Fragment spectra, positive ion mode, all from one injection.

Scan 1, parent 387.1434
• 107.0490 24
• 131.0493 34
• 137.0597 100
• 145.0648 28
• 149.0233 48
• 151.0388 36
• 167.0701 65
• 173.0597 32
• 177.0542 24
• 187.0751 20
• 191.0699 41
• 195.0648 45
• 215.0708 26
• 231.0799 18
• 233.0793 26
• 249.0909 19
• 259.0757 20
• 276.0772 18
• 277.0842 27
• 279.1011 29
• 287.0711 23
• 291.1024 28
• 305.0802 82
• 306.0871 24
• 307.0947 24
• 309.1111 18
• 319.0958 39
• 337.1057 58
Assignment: The ion is C21H23O7+. Confidence 1.00. Eluted at 9.8 min.
Fragment ions: 107.0490 C7H7O+ | 131.0493 C9H7O+ | 137.0597 C8H9O2+ | 145.0648 C10H9O+ | 149.0233 C8H5O3+ | 151.0388 C8H7O3+ | 167.0701 C9H11O3+ | 173.0597 C11H9O2+ | 177.0542 C10H9O3+ | 187.0751 C12H11O2+ | 191.0699 C11H11O3+ | 195.0648 C10H11O4+ | 215.0708 C13H11O3+ | 233.0793 C13H13O4+ | 249.0909 C17H13O2+ | 259.0757 C18H11O2+ | 277.0842 C18H13O3+ | 279.1011 C18H15O3+ | 287.0711 C19H11O3+ | 291.1024 C19H15O3+ loss of C2H8O4 | 305.0802 C19H13O4+ loss of C2H10O3 | 307.0947 C19H15O4+ loss of C2H8O3 | 309.1111 C19H17O4+ loss of C2H6O3 | 319.0958 C20H15O4+ loss of CH8O3 | 337.1057 C20H17O5+ loss of CH6O2

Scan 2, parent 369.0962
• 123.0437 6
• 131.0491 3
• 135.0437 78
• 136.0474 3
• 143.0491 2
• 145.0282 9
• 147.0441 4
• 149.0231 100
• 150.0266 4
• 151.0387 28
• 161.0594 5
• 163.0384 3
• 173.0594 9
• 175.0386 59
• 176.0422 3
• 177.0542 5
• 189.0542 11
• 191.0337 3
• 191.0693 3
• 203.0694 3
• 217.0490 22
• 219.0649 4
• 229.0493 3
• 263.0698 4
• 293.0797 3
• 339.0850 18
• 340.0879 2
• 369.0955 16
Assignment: Likely formula C20H16O7 ([M+H]+, ion C20H17O7+). Confidence 0.91. Eluted at 10.0 min.
Fragment ions: 123.0437 C7H7O2+ | 135.0437 C8H7O2+ | 145.0282 C9H5O2+ | 147.0441 C9H7O2+ | 149.0231 C8H5O3+ | 151.0387 C8H7O3+ | 161.0594 C10H9O2+ | 173.0594 C11H9O2+ | 175.0386 C10H7O3+ | 177.0542 C10H9O3+ | 189.0542 C11H9O3+ | 217.0490 C12H9O4+ | 219.0649 C12H11O4+ | 263.0698 C17H11O3+ | 339.0850 C19H15O6+ loss of CH2O | 369.0955 C20H17O7+ (precursor)
Possible structures (probability): Gmelanone, O=C1C2COC1(c1ccc3c(c1)OCO3)COC2c1ccc2c(c1)OCO2 as [M+H]+: 0.11 | Arboreol, OC1(c2ccc3c(c2)OCO3)OCC2C(c3ccc4c(c3)OCO4)OCC21O as [M+H-H2O]+: 0.06 | something else: 0.83

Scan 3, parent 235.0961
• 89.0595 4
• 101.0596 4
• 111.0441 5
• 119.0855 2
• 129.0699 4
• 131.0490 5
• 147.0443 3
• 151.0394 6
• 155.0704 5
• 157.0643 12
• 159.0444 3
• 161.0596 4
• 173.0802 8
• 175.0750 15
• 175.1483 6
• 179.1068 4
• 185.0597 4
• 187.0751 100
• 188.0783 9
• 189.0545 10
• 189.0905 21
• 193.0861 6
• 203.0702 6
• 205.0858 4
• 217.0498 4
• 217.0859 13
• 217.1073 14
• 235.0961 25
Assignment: The ion is C13H15O4+. Confidence 0.99. Eluted at 9.8 min.
Fragment ions: 89.0595 C4H9O2+ | 111.0441 C6H7O2+ | 131.0490 C9H7O+ | 151.0394 C8H7O3+ loss of C5H8O | 155.0704 C8H11O3+ loss of C5H4O | 157.0643 C11H9O+ loss of C2H6O3 | 161.0596 C10H9O2+ loss of C3H6O2 | 175.0750 C11H11O2+ loss of C2H4O2 | 187.0751 C12H11O2+ loss of CH4O2 | 189.0545 C11H9O3+ loss of C2H6O | 189.0905 C12H13O2+ loss of CH2O2 | 193.0861 C11H13O3+ loss of C2H2O | 203.0702 C12H11O3+ loss of CH4O | 205.0858 C12H13O3+ loss of CH2O | 217.0859 C13H13O3+ loss of H2O | 235.0961 C13H15O4+ (precursor)

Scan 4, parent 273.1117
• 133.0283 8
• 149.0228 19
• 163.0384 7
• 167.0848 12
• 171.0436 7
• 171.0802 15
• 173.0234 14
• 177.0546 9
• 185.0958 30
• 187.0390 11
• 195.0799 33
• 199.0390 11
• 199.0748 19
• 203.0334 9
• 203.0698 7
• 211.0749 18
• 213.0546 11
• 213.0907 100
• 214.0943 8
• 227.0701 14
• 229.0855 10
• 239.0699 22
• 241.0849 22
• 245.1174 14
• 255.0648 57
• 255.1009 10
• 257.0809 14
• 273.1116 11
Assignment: The ion is C16H17O4+. Confidence 1.00. Eluted at 10.0 min.
Fragment ions: 133.0283 C8H5O2+ | 149.0228 C8H5O3+ | 163.0384 C9H7O3+ | 167.0848 C13H11+ | 171.0436 C11H7O2+ | 171.0802 C12H11O+ | 177.0546 C10H9O3+ loss of C6H8O | 185.0958 C13H13O+ loss of C3H4O3 | 187.0390 C11H7O3+ loss of C5H10O | 195.0799 C14H11O+ loss of C2H6O3 | 199.0390 C12H7O3+ loss of C4H10O | 199.0748 C13H11O2+ loss of C3H6O2 | 203.0334 C11H7O4+ loss of C5H10 | 203.0698 C12H11O3+ loss of C4H6O | 211.0749 C14H11O2+ loss of C2H6O2 | 213.0546 C13H9O3+ loss of C3H8O | 213.0907 C14H13O2+ loss of C2H4O2 | 227.0701 C14H11O3+ loss of C2H6O | 229.0855 C14H13O3+ loss of C2H4O | 239.0699 C15H11O3+ loss of CH6O | 241.0849 C15H13O3+ loss of CH4O | 245.1174 C15H17O3+ loss of CO | 255.1009 C16H15O3+ loss of H2O | 257.0809 C15H13O4+ loss of CH4 | 273.1116 C16H17O4+ (precursor)

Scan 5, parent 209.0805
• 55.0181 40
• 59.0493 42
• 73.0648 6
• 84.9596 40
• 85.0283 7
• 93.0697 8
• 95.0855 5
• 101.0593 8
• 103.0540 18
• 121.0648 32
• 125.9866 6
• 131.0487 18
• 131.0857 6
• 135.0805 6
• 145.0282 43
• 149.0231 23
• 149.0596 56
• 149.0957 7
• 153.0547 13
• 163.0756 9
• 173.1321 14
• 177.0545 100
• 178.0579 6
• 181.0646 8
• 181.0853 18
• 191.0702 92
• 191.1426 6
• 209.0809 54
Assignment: Level 3: C11H12O4 | [M+H]+ | Sinapaldehyde or isomer | COc1cc(C=CC=O)cc(OC)c1O. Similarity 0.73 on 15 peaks. Eluted at 10.0 min.
Fragment ions: 55.0181 C3H3O+ | 93.0697 C7H9+ | 103.0540 C8H7+ | 121.0648 C8H9O+ loss of C3H4O3 | 131.0487 C9H7O+ loss of C2H6O3 | 145.0282 C9H5O2+ loss of C2H8O2 | 149.0596 C9H9O2+ loss of C2H4O2 | 153.0547 C8H9O3+ loss of C3H4O | 177.0545 C10H9O3+ loss of CH4O | 191.0702 C11H11O3+ loss of H2O | 209.0809 C11H13O4+ (precursor)

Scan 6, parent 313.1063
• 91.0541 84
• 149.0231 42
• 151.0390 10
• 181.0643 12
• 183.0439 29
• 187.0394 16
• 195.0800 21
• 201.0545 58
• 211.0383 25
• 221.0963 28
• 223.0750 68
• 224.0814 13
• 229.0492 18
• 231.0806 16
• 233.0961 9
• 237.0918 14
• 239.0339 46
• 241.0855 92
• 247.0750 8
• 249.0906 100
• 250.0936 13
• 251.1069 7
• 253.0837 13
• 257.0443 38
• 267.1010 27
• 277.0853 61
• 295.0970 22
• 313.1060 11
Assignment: The ion is C18H17O5+. Confidence 0.99. Eluted at 9.9 min.
Fragment ions: 91.0541 C7H7+ | 149.0231 C8H5O3+ | 151.0390 C8H7O3+ | 181.0643 C13H9O+ | 183.0439 C12H7O2+ | 187.0394 C11H7O3+ | 195.0800 C14H11O+ | 201.0545 C12H9O3+ | 211.0383 C13H7O3+ | 221.0963 C16H13O+ loss of C2H4O4 | 223.0750 C15H11O2+ loss of C3H6O3 | 229.0492 C13H9O4+ loss of C5H8O | 231.0806 C17H11O+ loss of CH6O4 | 233.0961 C17H13O+ loss of CH4O4 | 237.0918 C16H13O2+ loss of C2H4O3 | 241.0855 C15H13O3+ loss of C3H4O2 | 247.0750 C17H11O2+ loss of CH6O3 | 249.0906 C17H13O2+ loss of CH2O2 + H2O | 251.1069 C17H15O2+ loss of CH2O3 | 253.0837 C16H13O3+ loss of C2H4O2 | 257.0443 C14H9O5+ loss of C4H8 | 267.1010 C17H15O3+ loss of CH2O2 | 277.0853 C18H13O3+ loss of 2 H2O | 295.0970 C18H15O4+ loss of H2O | 313.1060 C18H17O5+ (precursor)

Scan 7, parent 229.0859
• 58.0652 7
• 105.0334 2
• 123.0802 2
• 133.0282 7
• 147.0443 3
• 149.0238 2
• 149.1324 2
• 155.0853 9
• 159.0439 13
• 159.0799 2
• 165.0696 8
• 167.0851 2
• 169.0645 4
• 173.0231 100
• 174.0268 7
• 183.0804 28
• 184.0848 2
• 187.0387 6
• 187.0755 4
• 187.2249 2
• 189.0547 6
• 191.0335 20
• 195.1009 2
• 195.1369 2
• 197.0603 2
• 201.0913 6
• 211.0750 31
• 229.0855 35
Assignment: The ion is C14H13O3+. Confidence 0.99. Eluted at 9.8 min.
Fragment ions: 133.0282 C8H5O2+ loss of C6H8O | 155.0853 C12H11+ loss of C2H2O3 | 159.0439 C10H7O2+ loss of C4H6O | 165.0696 C13H9+ loss of CH2O2 + H2O | 169.0645 C12H9O+ loss of C2H4O2 | 183.0804 C13H11O+ loss of CH2O2 | 187.0387 C11H7O3+ loss of C3H6 | 187.0755 C12H11O2+ loss of C2H2O | 189.0547 C11H9O3+ loss of C3H4 | 201.0913 C13H13O2+ loss of CO | 211.0750 C14H11O2+ loss of H2O | 229.0855 C14H13O3+ (precursor)

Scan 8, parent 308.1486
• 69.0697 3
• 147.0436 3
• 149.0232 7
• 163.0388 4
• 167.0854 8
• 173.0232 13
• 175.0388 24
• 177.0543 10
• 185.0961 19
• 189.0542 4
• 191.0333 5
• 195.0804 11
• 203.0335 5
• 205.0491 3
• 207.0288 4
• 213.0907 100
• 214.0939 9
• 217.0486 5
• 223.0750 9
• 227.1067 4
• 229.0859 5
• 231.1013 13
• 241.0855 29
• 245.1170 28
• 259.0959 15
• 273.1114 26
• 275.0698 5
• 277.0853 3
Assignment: Likely formula C16H18O5 ([M+NH4]+, ion C16H22NO5+). Confidence 0.99. Eluted at 10.0 min.
Fragment ions: 149.0232 C8H5O3+ | 167.0854 C13H11+ | 175.0388 C10H7O3+ | 177.0543 C10H9O3+ | 185.0961 C13H13O+ | 189.0542 C11H9O3+ | 191.0333 C10H7O4+ | 195.0804 C14H11O+ | 213.0907 C14H13O2+ loss of C2H9NO3 | 223.0750 C15H11O2+ loss of CH11NO3 | 229.0859 C14H13O3+ loss of C2H9NO2 | 231.1013 C14H15O3+ loss of C2H7NO2 | 241.0855 C15H13O3+ loss of CH9NO2 | 245.1170 C15H17O3+ loss of CH5NO2 | 259.0959 C15H15O4+ loss of CH7NO | 273.1114 C16H17O4+ loss of H2O + NH3
Possible structures for C16H18O5 [M+NH4]+ (probability): COC(=O)C1(O)c2ccccc2C(=O)C1(O)CC=C(C)C: 0.26 | COC(=O)C1(O)c2ccccc2C(=O)C12CCC(C)(C)O2: 0.09 | something else: 0.65

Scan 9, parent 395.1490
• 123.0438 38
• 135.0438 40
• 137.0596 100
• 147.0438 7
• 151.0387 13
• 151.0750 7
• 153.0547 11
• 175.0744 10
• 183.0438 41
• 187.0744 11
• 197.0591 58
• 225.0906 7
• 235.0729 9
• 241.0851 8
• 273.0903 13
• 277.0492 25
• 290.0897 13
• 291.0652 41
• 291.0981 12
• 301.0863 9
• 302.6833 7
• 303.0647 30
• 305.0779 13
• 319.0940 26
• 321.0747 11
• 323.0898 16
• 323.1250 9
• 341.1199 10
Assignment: No annotation. Eluted at 9.8 min.

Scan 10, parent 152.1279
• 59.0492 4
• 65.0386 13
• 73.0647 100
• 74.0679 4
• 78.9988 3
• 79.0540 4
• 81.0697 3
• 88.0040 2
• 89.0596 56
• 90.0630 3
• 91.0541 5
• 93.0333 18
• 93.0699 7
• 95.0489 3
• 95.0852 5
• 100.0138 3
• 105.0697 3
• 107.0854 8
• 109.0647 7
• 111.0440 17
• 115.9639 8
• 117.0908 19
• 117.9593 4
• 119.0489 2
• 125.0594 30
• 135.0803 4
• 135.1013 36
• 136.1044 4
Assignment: Likely formula C6H14O3 ([M+NH4]+, ion C6H18NO3+). Confidence 0.98. Eluted at 10.0 min.
Fragment ions: 65.0386 C5H5+ loss of CH13NO3 | 73.0647 C4H9O+ loss of C2H9NO2 | 89.0596 C4H9O2+ loss of C2H9NO | 117.0908 C6H13O2+ loss of H2O + NH3 | 135.1013 C6H15O3+ loss of NH3
Possible structures for C6H14O3 [M+NH4]+ (probability): 2-(2-Ethoxyethoxy)ethanol, CCOCCOCCO: 0.62 | something else: 0.38

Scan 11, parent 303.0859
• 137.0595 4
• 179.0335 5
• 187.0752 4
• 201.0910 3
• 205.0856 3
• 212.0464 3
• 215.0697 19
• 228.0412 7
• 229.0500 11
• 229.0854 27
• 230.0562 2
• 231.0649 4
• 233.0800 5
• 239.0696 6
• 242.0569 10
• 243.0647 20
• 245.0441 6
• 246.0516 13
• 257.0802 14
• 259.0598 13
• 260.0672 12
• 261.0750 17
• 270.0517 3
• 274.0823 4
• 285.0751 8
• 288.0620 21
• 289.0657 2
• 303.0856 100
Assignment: Likely formula C16H14O6 ([M+H]+, ion C16H15O6+). Confidence 0.84. Eluted at 9.8 min.
Fragment ions: 137.0595 C8H9O2+ | 179.0335 C9H7O4+ | 187.0752 C12H11O2+ | 201.0910 C13H13O2+ | 205.0856 C12H13O3+ loss of C4H2O3 | 215.0697 C13H11O3+ loss of C3H4O3 | 229.0500 C13H9O4+ loss of C3H6O2 | 229.0854 C14H13O3+ loss of C2H2O3 | 231.0649 C13H11O4+ loss of C3H4O2 | 233.0800 C13H13O4+ loss of C3H2O2 | 239.0696 C15H11O3+ loss of CH2O2 + H2O | 243.0647 C14H11O4+ loss of C2H4O2 | 245.0441 C13H9O5+ loss of C3H6O | 257.0802 C15H13O4+ loss of CH2O2 | 259.0598 C14H11O5+ loss of C2H4O | 261.0750 C14H13O5+ loss of C2H2O | 285.0751 C16H13O5+ loss of H2O | 303.0856 C16H15O6+ (precursor)

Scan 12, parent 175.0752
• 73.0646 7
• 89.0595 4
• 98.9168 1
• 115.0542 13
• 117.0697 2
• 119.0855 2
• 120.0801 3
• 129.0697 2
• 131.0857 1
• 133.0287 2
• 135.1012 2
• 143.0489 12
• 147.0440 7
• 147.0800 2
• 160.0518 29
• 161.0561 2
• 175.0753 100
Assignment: The ion is C11H11O2+. Confidence 1.00. Eluted at 9.9 min.
Fragment ions: 115.0542 C9H7+ loss of C2H4O2 | 117.0697 C9H9+ loss of C2H2O2 | 119.0855 C9H11+ loss of C2O2 | 129.0697 C10H9+ loss of CH2O2 | 131.0857 C10H11+ loss of CO2 | 133.0287 C8H5O2+ loss of C3H6 | 143.0489 C10H7O+ loss of CH4O | 147.0440 C9H7O2+ loss of C2H4 | 147.0800 C10H11O+ loss of CO | 175.0753 C11H11O2+ (precursor)

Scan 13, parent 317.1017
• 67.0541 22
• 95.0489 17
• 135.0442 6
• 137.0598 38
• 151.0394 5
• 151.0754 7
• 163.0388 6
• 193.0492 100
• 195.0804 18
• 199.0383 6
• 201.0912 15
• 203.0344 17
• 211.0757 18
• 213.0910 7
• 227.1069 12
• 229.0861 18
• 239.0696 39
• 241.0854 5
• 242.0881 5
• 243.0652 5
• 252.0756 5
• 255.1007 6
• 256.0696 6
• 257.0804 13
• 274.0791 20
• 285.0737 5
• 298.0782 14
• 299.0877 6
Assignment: Likely formula C17H16O6 ([M+H]+, ion C17H17O6+). Confidence 0.97. Eluted at 10.0 min.
Fragment ions: 67.0541 C5H7+ | 95.0489 C6H7O+ | 135.0442 C8H7O2+ | 137.0598 C8H9O2+ | 151.0394 C8H7O3+ | 151.0754 C9H11O2+ | 163.0388 C9H7O3+ | 193.0492 C10H9O4+ | 195.0804 C14H11O+ | 199.0383 C12H7O3+ | 201.0912 C13H13O2+ | 203.0344 C11H7O4+ | 211.0757 C14H11O2+ | 213.0910 C14H13O2+ | 227.1069 C15H15O2+ loss of C2H2O4 | 229.0861 C14H13O3+ loss of C3H4O3 | 239.0696 C15H11O3+ loss of C2H6O3 | 241.0854 C15H13O3+ loss of C2H4O3 | 243.0652 C14H11O4+ loss of C3H6O2 | 255.1007 C16H15O3+ loss of CH2O3 | 257.0804 C15H13O4+ loss of C2H4O2 | 285.0737 C16H13O5+ loss of CH4O

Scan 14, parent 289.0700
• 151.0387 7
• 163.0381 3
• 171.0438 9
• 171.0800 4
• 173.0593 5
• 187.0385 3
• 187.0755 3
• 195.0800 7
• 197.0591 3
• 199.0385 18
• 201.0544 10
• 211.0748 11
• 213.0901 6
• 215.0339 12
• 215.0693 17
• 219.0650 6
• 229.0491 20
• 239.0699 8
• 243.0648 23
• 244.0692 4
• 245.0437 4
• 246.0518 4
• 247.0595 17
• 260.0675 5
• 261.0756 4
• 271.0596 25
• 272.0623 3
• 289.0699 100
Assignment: Likely formula C15H12O6 ([M+H]+, ion C15H13O6+). Confidence 0.91. Eluted at 10.0 min.
Fragment ions: 151.0387 C8H7O3+ | 163.0381 C9H7O3+ | 171.0438 C11H7O2+ | 171.0800 C12H11O+ | 173.0593 C11H9O2+ | 187.0385 C11H7O3+ | 187.0755 C12H11O2+ | 197.0591 C13H9O2+ loss of C2H4O4 | 199.0385 C12H7O3+ loss of C3H6O3 | 201.0544 C12H9O3+ loss of C3H4O3 | 211.0748 C14H11O2+ loss of CH2O4 | 215.0339 C12H7O4+ loss of C3H6O2 | 215.0693 C13H11O3+ loss of C2H2O3 | 219.0650 C12H11O4+ loss of C3H2O2 | 229.0491 C13H9O4+ loss of C2H4O2 | 243.0648 C14H11O4+ loss of CH2O2 | 245.0437 C13H9O5+ loss of C2H4O | 247.0595 C13H11O5+ loss of C2H2O | 261.0756 C14H13O5+ loss of CO | 271.0596 C15H11O5+ loss of H2O | 289.0699 C15H13O6+ (precursor)

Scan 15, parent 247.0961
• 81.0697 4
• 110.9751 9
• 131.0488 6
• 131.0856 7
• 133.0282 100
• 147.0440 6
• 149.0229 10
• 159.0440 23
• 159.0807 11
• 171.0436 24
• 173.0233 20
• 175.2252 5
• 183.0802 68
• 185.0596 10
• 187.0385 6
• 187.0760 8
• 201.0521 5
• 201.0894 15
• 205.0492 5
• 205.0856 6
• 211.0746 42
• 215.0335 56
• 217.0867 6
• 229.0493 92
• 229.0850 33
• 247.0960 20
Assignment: Likely formula C14H14O4 ([M+H]+, ion C14H15O4+). Confidence 0.98. Eluted at 9.9 min.
Fragment ions: 81.0697 C6H9+ | 131.0488 C9H7O+ | 131.0856 C10H11+ | 133.0282 C8H5O2+ | 147.0440 C9H7O2+ | 149.0229 C8H5O3+ loss of C6H10O | 159.0440 C10H7O2+ loss of C4H8O2 | 159.0807 C11H11O+ loss of C3H4O3 | 171.0436 C11H7O2+ loss of C3H8O2 | 183.0802 C13H11O+ loss of CH2O2 + H2O | 185.0596 C12H9O2+ loss of C2H6O2 | 187.0385 C11H7O3+ loss of C3H8O | 187.0760 C12H11O2+ loss of C2H4O2 | 201.0894 C13H13O2+ loss of CH2O2 | 205.0492 C11H9O4+ loss of C3H6 | 205.0856 C12H13O3+ loss of C2H2O | 211.0746 C14H11O2+ loss of 2 H2O | 217.0867 C13H13O3+ loss of CH2O | 229.0850 C14H13O3+ loss of H2O | 247.0960 C14H15O4+ (precursor)

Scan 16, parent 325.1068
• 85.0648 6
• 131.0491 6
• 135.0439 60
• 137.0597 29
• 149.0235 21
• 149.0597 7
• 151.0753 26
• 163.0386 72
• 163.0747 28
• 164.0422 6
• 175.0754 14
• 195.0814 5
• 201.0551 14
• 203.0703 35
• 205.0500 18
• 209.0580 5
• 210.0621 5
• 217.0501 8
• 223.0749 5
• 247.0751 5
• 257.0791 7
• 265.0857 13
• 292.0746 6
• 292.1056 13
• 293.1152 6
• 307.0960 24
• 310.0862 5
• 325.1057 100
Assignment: The ion is C19H17O5+. Confidence 0.95. Eluted at 10.0 min.
Fragment ions: 85.0648 C5H9O+ | 131.0491 C9H7O+ | 135.0439 C8H7O2+ | 137.0597 C8H9O2+ | 149.0235 C8H5O3+ | 149.0597 C9H9O2+ | 151.0753 C9H11O2+ | 163.0386 C9H7O3+ | 163.0747 C10H11O2+ | 175.0754 C11H11O2+ | 195.0814 C14H11O+ | 201.0551 C12H9O3+ | 203.0703 C12H11O3+ | 205.0500 C11H9O4+ | 209.0580 C14H9O2+ | 217.0501 C12H9O4+ | 223.0749 C15H11O2+ | 247.0751 C17H11O2+ loss of C2H6O3 | 257.0791 C15H13O4+ loss of C4H4O | 265.0857 C17H13O3+ loss of C2H4O2 | 307.0960 C19H15O4+ loss of H2O | 325.1057 C19H17O5+ (precursor)

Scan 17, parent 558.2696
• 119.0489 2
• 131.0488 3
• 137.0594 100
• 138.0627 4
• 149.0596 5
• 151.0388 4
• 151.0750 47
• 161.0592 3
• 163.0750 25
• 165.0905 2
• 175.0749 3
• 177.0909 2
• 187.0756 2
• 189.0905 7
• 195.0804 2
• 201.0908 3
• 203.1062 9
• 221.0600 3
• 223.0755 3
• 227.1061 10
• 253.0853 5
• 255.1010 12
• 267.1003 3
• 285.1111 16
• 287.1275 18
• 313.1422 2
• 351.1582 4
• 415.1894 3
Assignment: Likely formula C30H36O9 ([M+NH4]+, ion C30H40NO9+). Confidence 0.97. Eluted at 9.8 min.
Fragment ions: 137.0594 C8H9O2+ | 149.0596 C9H9O2+ | 151.0388 C8H7O3+ | 151.0750 C9H11O2+ | 163.0750 C10H11O2+ | 189.0905 C12H13O2+ | 203.1062 C13H15O2+ | 227.1061 C15H15O2+ | 253.0853 C16H13O3+ | 255.1010 C16H15O3+ | 285.1111 C17H17O4+ | 287.1275 C17H19O4+
Possible structures for C30H36O9 [M+NH4]+ (probability): COc1cc(CC(CO)C(CO)Cc2cc(OC)c3c(c2)C(CO)C(c2ccc(O)c(OC)c2)O3)ccc1O: 0.21 | something else: 0.79

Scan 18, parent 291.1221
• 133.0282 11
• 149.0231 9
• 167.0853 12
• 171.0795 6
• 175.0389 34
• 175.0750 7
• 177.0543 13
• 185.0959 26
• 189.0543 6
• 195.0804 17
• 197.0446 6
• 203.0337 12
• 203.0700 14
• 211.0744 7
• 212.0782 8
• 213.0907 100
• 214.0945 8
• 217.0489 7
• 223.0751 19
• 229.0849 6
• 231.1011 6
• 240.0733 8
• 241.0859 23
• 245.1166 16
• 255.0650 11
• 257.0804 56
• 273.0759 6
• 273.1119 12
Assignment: Likely formula C16H18O5 ([M+H]+, ion C16H19O5+). Confidence 0.94. Eluted at 9.9 min.
Fragment ions: 133.0282 C8H5O2+ | 149.0231 C8H5O3+ | 167.0853 C13H11+ | 171.0795 C12H11O+ | 175.0389 C10H7O3+ | 175.0750 C11H11O2+ | 177.0543 C10H9O3+ | 185.0959 C13H13O+ | 189.0543 C11H9O3+ | 195.0804 C14H11O+ loss of C2H8O4 | 197.0446 C9H9O5+ loss of C7H10 | 203.0337 C11H7O4+ loss of C5H12O | 203.0700 C12H11O3+ loss of C4H8O2 | 211.0744 C14H11O2+ loss of C2H8O3 | 213.0907 C14H13O2+ loss of C2H6O3 | 217.0489 C12H9O4+ loss of C4H10O | 223.0751 C15H11O2+ loss of CH8O3 | 229.0849 C14H13O3+ loss of C2H6O2 | 231.1011 C14H15O3+ loss of C2H4O2 | 241.0859 C15H13O3+ loss of CH6O2 | 245.1166 C15H17O3+ loss of CH2O2 | 257.0804 C15H13O4+ loss of CH6O | 273.1119 C16H17O4+ loss of H2O
Possible structures for C16H18O5 [M+H]+ (probability): COC(=O)C1(O)c2ccccc2C(=O)C1(O)CC=C(C)C: 0.14 | COC(=O)C1(O)c2ccccc2C(=O)C12CCC(C)(C)O2: 0.03 | something else: 0.83

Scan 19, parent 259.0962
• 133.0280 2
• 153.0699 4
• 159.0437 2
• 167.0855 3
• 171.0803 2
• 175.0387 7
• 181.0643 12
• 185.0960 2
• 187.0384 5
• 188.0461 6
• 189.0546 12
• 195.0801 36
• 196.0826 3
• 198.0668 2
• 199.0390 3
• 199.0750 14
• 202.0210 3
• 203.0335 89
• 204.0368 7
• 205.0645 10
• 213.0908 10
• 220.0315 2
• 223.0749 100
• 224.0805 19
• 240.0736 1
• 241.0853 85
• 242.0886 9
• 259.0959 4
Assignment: The ion is C15H15O4+. Confidence 1.00. Eluted at 9.9 min.
Fragment ions: 175.0387 C10H7O3+ loss of C5H8O | 181.0643 C13H9O+ loss of C2H6O3 | 187.0384 C11H7O3+ loss of C4H8O | 189.0546 C11H9O3+ loss of C4H6O | 195.0801 C14H11O+ loss of CH2O2 + H2O | 199.0750 C13H11O2+ loss of C2H4O2 | 203.0335 C11H7O4+ loss of C4H8 | 205.0645 C15H9O+ loss of 3 H2O | 213.0908 C14H13O2+ loss of CH2O2 | 223.0749 C15H11O2+ loss of 2 H2O | 241.0853 C15H13O3+ loss of H2O | 259.0959 C15H15O4+ (precursor)

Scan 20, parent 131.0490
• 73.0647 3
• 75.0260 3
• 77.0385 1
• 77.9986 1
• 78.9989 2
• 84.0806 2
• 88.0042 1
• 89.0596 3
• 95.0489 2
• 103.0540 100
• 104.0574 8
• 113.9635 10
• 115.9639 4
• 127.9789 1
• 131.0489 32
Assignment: The ion is C9H7O+. Confidence 0.99. Eluted at 9.9 min.
Fragment ions: 103.0540 C8H7+ loss of CO | 131.0489 C9H7O+ (precursor)
Possible structures for C9H8O2 [M+H-H2O]+ (probability): Cinnamic acid, O=C(O)C=Cc1ccccc1: 0.36 | something else: 0.64

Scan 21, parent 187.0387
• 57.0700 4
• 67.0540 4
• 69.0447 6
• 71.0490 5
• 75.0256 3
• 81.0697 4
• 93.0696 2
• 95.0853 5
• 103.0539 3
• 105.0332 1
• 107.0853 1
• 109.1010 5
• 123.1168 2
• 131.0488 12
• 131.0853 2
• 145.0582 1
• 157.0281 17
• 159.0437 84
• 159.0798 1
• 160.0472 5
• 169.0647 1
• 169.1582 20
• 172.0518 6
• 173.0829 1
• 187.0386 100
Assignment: The ion is C11H7O3+. Confidence 0.96. Eluted at 10.0 min.
Fragment ions: 131.0488 C9H7O+ loss of C2O2 | 159.0437 C10H7O2+ loss of CO | 187.0386 C11H7O3+ (precursor)
Possible structures for C11H6O3 [M+H]+ (probability): Psoralen, O=c1ccc2cc3ccoc3cc2o1: 0.07 | benzo[7]annulene-5,6,9-trione, O=C1C=CC(=O)c2ccccc2C1=O: 0.06 | 5,8-dioxonaphthalene-2-carbaldehyde, O=Cc1ccc2c(c1)C(=O)C=CC2=O: 0.04 | angelicin, O=c1ccc2ccc3occc3c2o1: 0.04 | 1,4-dioxonaphthalene-2-carbaldehyde, O=CC1=CC(=O)c2ccccc2C1=O: 0.04 | something else: 0.75

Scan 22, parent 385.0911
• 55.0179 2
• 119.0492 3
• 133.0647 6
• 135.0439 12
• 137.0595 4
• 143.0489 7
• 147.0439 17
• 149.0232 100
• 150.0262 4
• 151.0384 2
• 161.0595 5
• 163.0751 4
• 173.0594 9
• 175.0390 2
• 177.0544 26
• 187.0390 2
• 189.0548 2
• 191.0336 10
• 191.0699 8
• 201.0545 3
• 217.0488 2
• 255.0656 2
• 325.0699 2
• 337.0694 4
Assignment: Likely formula C20H16O8 ([M+H]+, ion C20H17O8+). Confidence 0.91. Eluted at 9.9 min.
Fragment ions: 133.0647 C9H9O+ | 135.0439 C8H7O2+ | 143.0489 C10H7O+ | 147.0439 C9H7O2+ | 149.0232 C8H5O3+ | 161.0595 C10H9O2+ | 173.0594 C11H9O2+ | 177.0544 C10H9O3+ | 191.0336 C10H7O4+ | 191.0699 C11H11O3+ | 337.0694 C19H13O6+ loss of CH4O2

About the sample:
The study covers: Bacteria, Fungi
Mass spectrometer: Q Exactive Plus
Method: reverse phase LC-MS/MS, Q Exactive Plus
Extract: 50% methanol soak
Material: wood shavings extract
Project: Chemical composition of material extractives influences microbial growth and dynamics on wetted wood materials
Tags: metabolomics, built environment, wood
